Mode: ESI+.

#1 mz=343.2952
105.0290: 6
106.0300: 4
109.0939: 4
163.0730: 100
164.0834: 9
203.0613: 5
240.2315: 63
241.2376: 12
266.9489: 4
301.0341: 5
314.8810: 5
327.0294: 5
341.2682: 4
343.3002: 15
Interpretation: Composition C19H39N2O3+; not identified further. Retention 3.7 min.
Peak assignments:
- 105.0290 C2H5N2O3+
- 163.0730 C10H11O2+ (loss of C9H28N2O)
- 240.2315 C15H30NO+ (loss of C4H9NO2)

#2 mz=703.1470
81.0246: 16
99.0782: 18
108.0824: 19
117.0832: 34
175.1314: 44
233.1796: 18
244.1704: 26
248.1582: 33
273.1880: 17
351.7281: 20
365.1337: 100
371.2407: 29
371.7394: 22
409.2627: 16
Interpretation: C30H35BrF3N2O9+ fits the precursor and fragments; [M+H]+ of C30H34BrF3N2O9. Structure not assigned. Retention 6.8 min.
Peak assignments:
- 108.0824 C4H11FNO+
- 117.0832 C5H10FN2+
- 175.1314 C9H19O3+
- 233.1796 C12H23F2N2+

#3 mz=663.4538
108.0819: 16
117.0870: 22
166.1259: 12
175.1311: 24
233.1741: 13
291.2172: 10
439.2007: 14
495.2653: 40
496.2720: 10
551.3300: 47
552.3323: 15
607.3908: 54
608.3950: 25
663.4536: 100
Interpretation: Tentative: Tris(2,4-di-tert-butylphenyl)phosphate (C42H63O4P, [M+H]+), CC(C)(C)c1ccc(OP(=O)(Oc2ccc(C(C)(C)C)cc2C(C)(C)C)Oc2ccc(C(C)(C)C)cc2C(C)(C)C)c(C(C)(C)C)c1, or a close isomer. Retention 6.3 min.
Peak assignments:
- 439.2007 C26H32O4P+
- 495.2653 C30H40O4P+ (loss of C12H24)
- 551.3300 C34H48O4P+ (loss of C8H16)
- 607.3908 C38H56O4P+ (loss of C4H8)
- 663.4536 C42H64O4P+ precursor

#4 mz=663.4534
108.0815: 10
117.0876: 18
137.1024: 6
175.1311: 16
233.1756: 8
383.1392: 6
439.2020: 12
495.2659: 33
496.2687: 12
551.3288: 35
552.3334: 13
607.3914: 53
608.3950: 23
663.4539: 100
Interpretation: Formula C42H63O4P, ion [M+H]+. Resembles Tris(2,4-di-tert-butylphenyl)phosphate (CC(C)(C)c1ccc(OP(=O)(Oc2ccc(C(C)(C)C)cc2C(C)(C)C)Oc2ccc(C(C)(C)C)cc2C(C)(C)C)c(C(C)(C)C)c1) but not peak for peak; possibly an isomer. Retention 6.3 min.
Peak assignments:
- 383.1392 C22H24O4P+
- 439.2020 C26H32O4P+
- 495.2659 C30H40O4P+ (loss of C12H24)
- 551.3288 C34H48O4P+ (loss of C8H16)
- 607.3914 C38H56O4P+ (loss of C4H8)
- 663.4539 C42H64O4P+ precursor

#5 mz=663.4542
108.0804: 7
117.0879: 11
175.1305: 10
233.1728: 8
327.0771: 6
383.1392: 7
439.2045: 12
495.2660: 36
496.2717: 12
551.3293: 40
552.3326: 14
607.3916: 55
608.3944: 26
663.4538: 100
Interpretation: Level 3: C42H63O4P | [M+H]+ | Tris(2,4-di-tert-butylphenyl)phosphate or isomer | c1(OP(=O)(Oc2ccc(C(C)(C)C)cc2C(C)(C)C)Oc2ccc(C(C)(C)C)cc2C(C)(C)C)ccc(C(C)(C)C)cc1C(C)(C)C. Retention 6.4 min.
Peak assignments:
- 383.1392 C22H24O4P+
- 439.2045 C26H32O4P+
- 495.2660 C30H40O4P+ (loss of C12H24)
- 551.3293 C34H48O4P+ (loss of C8H16)
- 607.3916 C38H56O4P+ (loss of C4H8)
- 663.4538 C42H64O4P+ precursor

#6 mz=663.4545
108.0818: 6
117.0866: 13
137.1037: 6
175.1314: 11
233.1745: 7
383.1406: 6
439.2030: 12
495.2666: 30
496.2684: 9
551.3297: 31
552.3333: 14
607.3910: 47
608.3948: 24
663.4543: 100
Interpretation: [M+H]+ of C42H63O4P. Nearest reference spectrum Tris(2,4-di-tert-butylphenyl)phosphate, CC(C)(C)c1ccc(OP(=O)(Oc2ccc(C(C)(C)C)cc2C(C)(C)C)Oc2ccc(C(C)(C)C)cc2C(C)(C)C)c(C(C)(C)C)c1; the fit is partial, so an isomer is as likely. Retention 6.4 min.
Peak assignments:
- 383.1406 C22H24O4P+
- 439.2030 C26H32O4P+
- 495.2666 C30H40O4P+ (loss of C12H24)
- 551.3297 C34H48O4P+ (loss of C8H16)
- 607.3910 C38H56O4P+ (loss of C4H8)
- 663.4543 C42H64O4P+ precursor

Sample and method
Acquired on: maXis
Study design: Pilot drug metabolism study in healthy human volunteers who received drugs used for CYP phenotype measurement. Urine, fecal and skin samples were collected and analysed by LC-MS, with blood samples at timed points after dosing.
Sample: run type: blank
Data set: DrugMetabolism
